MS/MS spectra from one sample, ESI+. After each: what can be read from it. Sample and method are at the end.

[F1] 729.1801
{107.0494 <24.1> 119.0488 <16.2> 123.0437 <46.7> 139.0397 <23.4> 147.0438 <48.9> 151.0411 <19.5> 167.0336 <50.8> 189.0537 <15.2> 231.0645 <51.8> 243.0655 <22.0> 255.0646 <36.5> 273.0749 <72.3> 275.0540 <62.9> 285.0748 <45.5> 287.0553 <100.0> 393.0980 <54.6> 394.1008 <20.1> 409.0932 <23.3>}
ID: Unknown. RT = 3.9 min

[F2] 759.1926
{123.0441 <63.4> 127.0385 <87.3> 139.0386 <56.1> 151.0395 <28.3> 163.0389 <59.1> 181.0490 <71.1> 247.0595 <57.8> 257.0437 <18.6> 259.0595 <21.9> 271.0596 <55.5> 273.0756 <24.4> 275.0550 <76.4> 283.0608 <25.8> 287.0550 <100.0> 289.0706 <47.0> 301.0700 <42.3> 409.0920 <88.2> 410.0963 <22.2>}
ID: Ion C39H35O16+, likely [M+H]+ of C39H34O16; structure open. Likely class: Flavonoids. RT = 4.1 min.
Assigned peaks: 123.0441 C7H7O2+ | 127.0385 C6H7O3+ | 139.0386 C7H7O3+ | 151.0395 C8H7O3+ | 163.0389 C9H7O3+ | 181.0490 C9H9O4+ | 247.0595 C13H11O5+ | 257.0437 C14H9O5+ | 259.0595 C14H11O5+ | 271.0596 C15H11O5+ | 273.0756 C15H13O5+ | 275.0550 C14H11O6+ | 283.0608 C16H11O5+ | 287.0550 C15H11O6+ | 289.0706 C15H13O6+ | 301.0700 C16H13O6+ | 409.0920 C22H17O8+

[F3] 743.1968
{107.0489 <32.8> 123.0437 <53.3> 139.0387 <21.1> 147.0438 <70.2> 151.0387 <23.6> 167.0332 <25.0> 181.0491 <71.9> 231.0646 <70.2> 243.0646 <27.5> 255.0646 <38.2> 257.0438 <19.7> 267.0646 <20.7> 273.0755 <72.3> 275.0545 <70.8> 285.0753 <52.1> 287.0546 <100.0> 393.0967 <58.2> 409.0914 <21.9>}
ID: Ion C39H35O15+, likely [M+H]+ of C39H34O15; structure open. Likely class: Flavonoids. RT = 4.3 min.
Assigned peaks: 107.0489 C7H7O+ | 123.0437 C7H7O2+ | 139.0387 C7H7O3+ | 147.0438 C9H7O2+ | 151.0387 C8H7O3+ | 167.0332 C8H7O4+ | 181.0491 C9H9O4+ | 231.0646 C13H11O4+ | 243.0646 C14H11O4+ | 255.0646 C15H11O4+ | 257.0438 C14H9O5+ | 267.0646 C16H11O4+ | 273.0755 C15H13O5+ | 275.0545 C14H11O6+ | 285.0753 C16H13O5+ | 287.0546 C15H11O6+ | 393.0967 C22H17O7+ | 409.0914 C22H17O8+

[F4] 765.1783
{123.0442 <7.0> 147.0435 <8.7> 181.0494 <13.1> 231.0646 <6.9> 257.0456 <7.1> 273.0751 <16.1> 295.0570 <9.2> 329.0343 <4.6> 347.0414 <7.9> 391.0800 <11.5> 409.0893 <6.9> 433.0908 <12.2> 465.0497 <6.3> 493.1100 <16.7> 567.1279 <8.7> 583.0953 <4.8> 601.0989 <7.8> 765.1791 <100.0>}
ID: Ion C39H34NaO15+, likely [M+Na]+ of C39H34O15; structure open. RT = 4.3 min.
Assigned peaks: 123.0442 C7H7O2+ | 147.0435 C9H7O2+ | 181.0494 C9H9O4+ | 231.0646 C13H11O4+ | 273.0751 C15H13O5+ | 295.0570 C15H12NaO5+ | 347.0414 C7H16NaO14+ | 601.0989 C31H21O13+ | 765.1791 C39H34NaO15+ precursor
Chance of each structure for C39H34O15 [M+Na]+: COc1cc(C(=O)OC2Cc3c(O)cc(O)c(C4c5c(O)cc(O)cc5OC(c5ccc(O)cc5)C4O)c3OC2c2ccc(O)c(O)c2)cc(O)c1OC (0.08) | COc1cc(C(=O)OC2Cc3c(O)cc(O)c(C4c5ccc(O)cc5OC(c5ccc(O)c(O)c5)C4O)c3OC2c2ccc(O)c(O)c2)cc(OC)c1O (in silico) (0.06) | COc1cc(C(=O)OC2Cc3c(O)cc(O)c(C4CC(c5ccc(O)c(O)c5)Oc5cc(O)cc(O)c54)c3OC2c2ccc(O)c(O)c2)cc(O)c1OC (0.05) | something else (0.81)

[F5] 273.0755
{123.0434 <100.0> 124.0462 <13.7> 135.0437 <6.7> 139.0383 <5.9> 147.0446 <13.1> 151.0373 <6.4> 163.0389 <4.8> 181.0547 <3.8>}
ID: Composition C15H13O5+; not identified further. RT = 4.4 min.
Assigned peaks: 123.0434 C7H7O2+ | 135.0437 C8H7O2+ | 139.0383 C7H7O3+ | 147.0446 C9H7O2+ | 163.0389 C9H7O3+

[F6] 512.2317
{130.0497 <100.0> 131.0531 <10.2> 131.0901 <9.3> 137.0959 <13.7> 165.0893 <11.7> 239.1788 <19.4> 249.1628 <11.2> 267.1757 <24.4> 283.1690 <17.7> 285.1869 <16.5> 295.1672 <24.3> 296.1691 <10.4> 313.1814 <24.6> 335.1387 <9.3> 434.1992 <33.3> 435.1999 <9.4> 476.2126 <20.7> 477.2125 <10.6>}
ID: Composition C25H38NO8S+; not identified further. RT = 4.7 min.
Assigned peaks: 130.0497 C5H8NO3+ | 137.0959 C9H13O+ | 239.1788 C18H23+ | 249.1628 C19H21+ | 283.1690 C19H23O2+ | 285.1869 C16H29O2S+ | 313.1814 C17H29O3S+ | 434.1992 C23H32NO5S+

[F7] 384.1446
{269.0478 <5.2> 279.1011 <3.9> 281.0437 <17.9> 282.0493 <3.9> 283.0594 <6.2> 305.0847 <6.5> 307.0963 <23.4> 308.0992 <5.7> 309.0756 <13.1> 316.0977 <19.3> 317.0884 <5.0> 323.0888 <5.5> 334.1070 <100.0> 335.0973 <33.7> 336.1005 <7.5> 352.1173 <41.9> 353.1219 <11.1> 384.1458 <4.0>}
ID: Ion C21H22NO6+, likely [M+H]+ of C21H21NO6; structure open. Likely class: Anthracenes. RT = 4.9 min.
Assigned peaks: 281.0437 C16H9O5+ | 283.0594 C16H11O5+ | 307.0963 C19H15O4+ | 309.0756 C18H13O5+ | 316.0977 C20H14NO3+ | 334.1070 C20H16NO4+ | 352.1173 C20H18NO5+ | 384.1458 C21H22NO6+ precursor

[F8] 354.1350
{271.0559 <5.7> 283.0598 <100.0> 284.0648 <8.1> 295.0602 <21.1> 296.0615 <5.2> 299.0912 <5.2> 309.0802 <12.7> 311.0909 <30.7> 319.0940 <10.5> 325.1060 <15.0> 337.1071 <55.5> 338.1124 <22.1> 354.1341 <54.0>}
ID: Composition C20H20NO5+; not identified further. RT = 5.0 min.
Assigned peaks: 283.0598 C16H11O5+ | 295.0602 C17H11O5+ | 299.0912 C17H15O5+ | 311.0909 C18H15O5+ | 325.1060 C19H17O5+ | 337.1071 C20H17O5+ | 354.1341 C20H20NO5+ precursor

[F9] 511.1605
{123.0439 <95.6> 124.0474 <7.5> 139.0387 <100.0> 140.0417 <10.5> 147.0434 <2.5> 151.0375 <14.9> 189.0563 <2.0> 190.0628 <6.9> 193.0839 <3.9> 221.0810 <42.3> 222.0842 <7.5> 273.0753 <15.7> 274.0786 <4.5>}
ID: Composition C27H27O10+; not identified further. Likely class: Flavonoids. RT = 5.1 min.
Assigned peaks: 123.0439 C7H7O2+ | 139.0387 C7H7O3+ | 221.0810 C12H13O4+ | 273.0753 C15H13O5+

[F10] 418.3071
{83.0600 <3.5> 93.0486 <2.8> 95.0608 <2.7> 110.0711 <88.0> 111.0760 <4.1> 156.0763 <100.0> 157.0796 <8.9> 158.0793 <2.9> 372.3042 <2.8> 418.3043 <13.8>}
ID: Ion C24H40N3O3+, likely [M+H]+ of C24H39N3O3; structure open. Likely class: Carboxylic acids and derivatives. RT = 6.6 min.
Assigned peaks: 110.0711 C5H8N3+ | 156.0763 C6H10N3O2+ | 418.3043 C24H40N3O3+ precursor

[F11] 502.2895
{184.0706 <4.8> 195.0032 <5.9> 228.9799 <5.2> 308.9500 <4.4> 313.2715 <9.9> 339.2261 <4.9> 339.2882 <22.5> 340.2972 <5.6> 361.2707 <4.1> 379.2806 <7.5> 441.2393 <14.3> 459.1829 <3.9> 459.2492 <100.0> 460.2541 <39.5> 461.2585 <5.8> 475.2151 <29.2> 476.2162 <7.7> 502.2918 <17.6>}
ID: Tentative: LPE 18:1 (C23H46NO7P, [M+Na]+). (lysophosphatidylethanolamine). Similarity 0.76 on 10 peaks. RT = 7.2 min.
Assigned peaks: 195.0032 C3H9NaO6P+ | 379.2806 C21H40NaO4+ | 441.2393 C21H39NaO6P+ | 459.2492 C21H41NaO7P+ | 502.2918 C23H46NNaO7P+ precursor

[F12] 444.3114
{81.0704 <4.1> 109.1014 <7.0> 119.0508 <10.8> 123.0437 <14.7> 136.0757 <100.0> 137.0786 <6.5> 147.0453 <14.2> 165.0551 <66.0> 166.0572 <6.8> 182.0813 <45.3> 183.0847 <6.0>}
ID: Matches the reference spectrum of FA 18:2 amide of tyrosine: C27H41NO4, ion [M+H]+. (N-acyl amide). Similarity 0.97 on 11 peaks. RT = 7.9 min.
Assigned peaks: 81.0704 C6H9+ | 109.1014 C8H13+ | 123.0437 C7H7O2+ | 136.0757 C8H10NO+ | 165.0551 C9H9O3+ | 182.0813 C9H12NO3+

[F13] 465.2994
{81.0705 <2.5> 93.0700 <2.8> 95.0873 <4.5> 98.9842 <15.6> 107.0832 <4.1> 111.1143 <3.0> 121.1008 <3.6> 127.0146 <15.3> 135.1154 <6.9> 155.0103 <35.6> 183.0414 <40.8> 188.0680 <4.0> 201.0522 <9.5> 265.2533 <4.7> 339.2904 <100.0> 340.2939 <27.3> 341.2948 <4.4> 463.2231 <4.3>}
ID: Ion C23H46O7P+, likely [M+H]+ of C23H45O7P; structure open. Likely class: Glycerophospholipids. RT = 8.0 min.
Assigned peaks: 98.9842 H4O4P+ | 127.0146 C2H8O4P+ | 155.0103 C3H8O5P+ | 183.0414 C5H12O5P+ | 201.0522 C5H14O6P+ | 265.2533 C18H33O+ | 339.2904 C21H39O3+
Chance of each structure for C23H45O7P [M+H]+: CCCCCCCCC=CCCCCCCCC(=O)OCC(O)COP(=O)(O)OCC (0.48) | CCCCCCCCC=CCCCCCCCC(=O)OCC(O)COP(=O)(OC)OC (0.19) | something else (0.33)

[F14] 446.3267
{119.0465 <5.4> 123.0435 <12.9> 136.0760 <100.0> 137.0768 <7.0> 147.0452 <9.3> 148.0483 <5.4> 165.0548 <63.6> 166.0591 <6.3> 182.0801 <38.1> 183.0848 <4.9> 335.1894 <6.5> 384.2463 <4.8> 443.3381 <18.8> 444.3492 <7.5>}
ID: Composition C27H44NO4+; not identified further. Likely class: Carboxylic acids and derivatives. RT = 8.3 min.
Assigned peaks: 123.0435 C7H7O2+ | 136.0760 C8H10NO+ | 165.0548 C9H9O3+ | 182.0801 C9H12NO3+

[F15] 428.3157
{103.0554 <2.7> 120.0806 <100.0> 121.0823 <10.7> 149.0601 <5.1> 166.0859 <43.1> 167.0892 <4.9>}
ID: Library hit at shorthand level: FA 18:2 amide of phenylalanine | C27H41NO3 | [M+H]+. Compound class: N-acyl amide. RT = 8.6 min.
Assigned peaks: 120.0806 C8H10N+ | 149.0601 C9H9O2+ | 166.0859 C9H12NO2+

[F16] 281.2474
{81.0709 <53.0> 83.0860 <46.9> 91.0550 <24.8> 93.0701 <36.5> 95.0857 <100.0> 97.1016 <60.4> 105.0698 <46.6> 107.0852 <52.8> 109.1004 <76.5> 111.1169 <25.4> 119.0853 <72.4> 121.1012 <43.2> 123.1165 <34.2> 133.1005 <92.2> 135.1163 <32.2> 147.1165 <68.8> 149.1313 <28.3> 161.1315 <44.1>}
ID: Composition C18H33O2+; not identified further. Likely class: Fatty Acyls. RT = 8.6 min.
Assigned peaks: 83.0860 C6H11+ | 91.0550 C7H7+ | 93.0701 C7H9+ | 95.0857 C7H11+ | 97.1016 C7H13+ | 105.0698 C8H9+ | 107.0852 C8H11+ | 109.1004 C8H13+ | 111.1169 C8H15+ | 119.0853 C9H11+ | 121.1012 C9H13+ | 123.1165 C9H15+ | 133.1005 C10H13+ | 135.1163 C10H15+ | 147.1165 C11H15+

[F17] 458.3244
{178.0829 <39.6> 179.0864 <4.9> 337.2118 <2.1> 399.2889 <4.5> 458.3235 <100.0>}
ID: Composition C26H45NNaO4+; not identified further. This ion alone may not settle the call. RT = 8.6 min.
Assigned peaks: 178.0829 C8H13NNaO2+ | 399.2889 C26H39O3+ | 458.3235 C26H45NNaO4+ precursor

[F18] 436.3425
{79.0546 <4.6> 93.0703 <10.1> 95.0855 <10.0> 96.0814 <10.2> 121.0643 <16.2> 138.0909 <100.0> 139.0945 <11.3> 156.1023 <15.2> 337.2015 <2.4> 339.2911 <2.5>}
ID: Composition C26H46NO4+; not identified further. RT = 8.6 min.
Assigned peaks: 79.0546 C6H7+ | 93.0703 C7H9+ | 95.0855 C7H11+ | 96.0814 C6H10N+ | 121.0643 C8H9O+ | 138.0909 C8H12NO+ | 156.1023 C8H14NO2+

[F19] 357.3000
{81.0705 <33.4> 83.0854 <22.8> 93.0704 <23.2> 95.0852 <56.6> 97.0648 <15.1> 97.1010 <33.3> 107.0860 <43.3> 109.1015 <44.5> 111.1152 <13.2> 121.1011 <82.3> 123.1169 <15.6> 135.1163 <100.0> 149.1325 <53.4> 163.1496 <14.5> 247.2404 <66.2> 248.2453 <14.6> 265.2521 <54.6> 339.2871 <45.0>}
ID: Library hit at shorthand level: MG 18:1 | C21H40O4 | [M+H]+. Compound class: monoacylglycerol. RT = 8.6 min.
Assigned peaks: 81.0705 C6H9+ | 83.0854 C6H11+ | 93.0704 C7H9+ | 95.0852 C7H11+ | 97.0648 C6H9O+ | 97.1010 C7H13+ | 107.0860 C8H11+ | 109.1015 C8H13+ | 121.1011 C9H13+ | 123.1169 C9H15+ | 135.1163 C10H15+ | 149.1325 C11H17+ | 265.2521 C18H33O+

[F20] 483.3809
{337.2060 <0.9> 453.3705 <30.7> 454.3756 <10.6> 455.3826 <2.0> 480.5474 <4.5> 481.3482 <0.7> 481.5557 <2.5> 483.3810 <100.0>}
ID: Unknown. RT = 8.7 min

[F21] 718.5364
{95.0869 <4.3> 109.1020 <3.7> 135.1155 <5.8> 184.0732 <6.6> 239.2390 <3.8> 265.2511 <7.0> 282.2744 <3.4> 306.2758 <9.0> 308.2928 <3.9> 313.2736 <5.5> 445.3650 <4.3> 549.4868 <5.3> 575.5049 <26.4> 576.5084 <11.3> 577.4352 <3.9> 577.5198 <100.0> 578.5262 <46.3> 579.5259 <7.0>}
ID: Composition C39H77NO8P+; not identified further. Likely class: Glycerophospholipids. RT = 8.8 min.
Assigned peaks: 184.0732 C5H15NO4P+ | 265.2511 C18H33O+ | 313.2736 C19H37O3+ | 549.4868 C35H65O4+ | 575.5049 C37H67O4+ | 577.5198 C37H69O4+ | 578.5262 C33H73NO4P+

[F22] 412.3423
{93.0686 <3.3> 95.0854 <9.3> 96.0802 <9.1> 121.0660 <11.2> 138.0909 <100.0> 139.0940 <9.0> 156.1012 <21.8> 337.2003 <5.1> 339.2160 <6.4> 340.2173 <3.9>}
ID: Composition C24H46NO4+; not identified further. RT = 8.8 min.
Assigned peaks: 95.0854 C7H11+ | 96.0802 C6H10N+ | 138.0909 C8H12NO+ | 156.1012 C8H14NO2+

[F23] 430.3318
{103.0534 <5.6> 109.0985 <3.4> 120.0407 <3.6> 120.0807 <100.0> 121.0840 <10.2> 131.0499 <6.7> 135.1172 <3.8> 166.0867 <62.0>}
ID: Ion C27H44NO3+, likely [M+H]+ of C27H43NO3; structure open. Likely class: Carboxylic acids and derivatives. RT = 9.0 min.
Assigned peaks: 103.0534 C8H7+ | 120.0807 C8H10N+ | 131.0499 C9H7O+ | 166.0867 C9H12NO2+

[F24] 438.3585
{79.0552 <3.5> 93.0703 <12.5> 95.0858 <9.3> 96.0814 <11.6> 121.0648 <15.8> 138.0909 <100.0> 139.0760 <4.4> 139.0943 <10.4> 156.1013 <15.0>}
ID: Formula C26H47NO4 ([M+H]+), rings plus double bonds: 4. No structure assigned. RT = 9.1 min.
Assigned peaks: 93.0703 C7H9+ | 95.0858 C7H11+ | 96.0814 C6H10N+ | 121.0648 C8H9O+ | 138.0909 C8H12NO+ | 139.0760 C8H11O2+ | 156.1013 C8H14NO2+

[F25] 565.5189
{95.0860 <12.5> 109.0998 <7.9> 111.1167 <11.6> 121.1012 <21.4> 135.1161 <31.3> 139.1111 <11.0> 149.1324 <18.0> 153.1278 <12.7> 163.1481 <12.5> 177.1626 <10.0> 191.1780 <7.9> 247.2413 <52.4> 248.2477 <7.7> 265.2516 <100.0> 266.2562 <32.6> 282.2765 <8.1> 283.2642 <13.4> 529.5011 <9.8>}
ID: Composition C36H69O4+; not identified further. Likely class: Fatty Acyls. RT = 9.1 min.
Assigned peaks: 95.0860 C7H11+ | 111.1167 C8H15+ | 121.1012 C9H13+ | 135.1161 C10H15+ | 139.1111 C9H15O+ | 149.1324 C11H17+ | 153.1278 C10H17O+ | 163.1481 C12H19+ | 247.2413 C18H31+ | 265.2516 C18H33O+ | 283.2642 C18H35O2+

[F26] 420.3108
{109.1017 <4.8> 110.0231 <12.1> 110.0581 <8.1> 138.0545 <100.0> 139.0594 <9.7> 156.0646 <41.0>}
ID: Composition C25H42NO4+; not identified further. RT = 9.2 min.
Assigned peaks: 109.1017 C8H13+ | 110.0231 C5H4NO2+ | 138.0545 C7H8NO2+ | 156.0646 C7H10NO3+

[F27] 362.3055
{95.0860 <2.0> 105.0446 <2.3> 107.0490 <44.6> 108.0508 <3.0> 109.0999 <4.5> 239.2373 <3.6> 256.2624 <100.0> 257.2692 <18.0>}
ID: Composition C23H40NO2+; not identified further. RT = 9.2 min.
Assigned peaks: 107.0490 C7H7O+ | 256.2624 C16H34NO+

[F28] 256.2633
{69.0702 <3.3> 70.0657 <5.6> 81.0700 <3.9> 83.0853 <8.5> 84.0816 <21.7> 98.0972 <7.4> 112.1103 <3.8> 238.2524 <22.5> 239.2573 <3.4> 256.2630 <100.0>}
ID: Ion C16H34NO+, likely [M+H]+ of C16H33NO; structure open. RT = 9.3 min.
Assigned peaks: 69.0702 C5H9+ | 70.0657 C4H8N+ | 81.0700 C6H9+ | 83.0853 C6H11+ | 84.0816 C5H10N+ | 98.0972 C6H12N+ | 238.2524 C16H32N+ | 256.2630 C16H34NO+ precursor

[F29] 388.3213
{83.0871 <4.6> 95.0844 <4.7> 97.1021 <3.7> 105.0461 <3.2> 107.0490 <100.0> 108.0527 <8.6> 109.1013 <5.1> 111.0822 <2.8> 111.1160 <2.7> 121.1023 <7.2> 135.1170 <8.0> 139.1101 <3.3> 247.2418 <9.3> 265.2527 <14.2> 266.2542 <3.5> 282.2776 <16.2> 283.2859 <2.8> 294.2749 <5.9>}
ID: Ion C25H42NO2+, likely [M+H]+ of C25H41NO2; structure open. RT = 9.3 min.
Assigned peaks: 95.0844 C7H11+ | 107.0490 C7H7O+ | 109.1013 C8H13+ | 135.1170 C10H15+ | 247.2418 C18H31+ | 265.2527 C18H33O+ | 282.2776 C18H36NO+

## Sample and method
Source given for the study: food metagenome
Mass spectrometer: maXis
Preparation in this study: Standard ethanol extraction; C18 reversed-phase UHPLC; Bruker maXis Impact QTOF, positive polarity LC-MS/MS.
Extract: ethanol
Method: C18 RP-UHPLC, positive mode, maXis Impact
Dataset: GFOP - Food - Plate11 grain nut
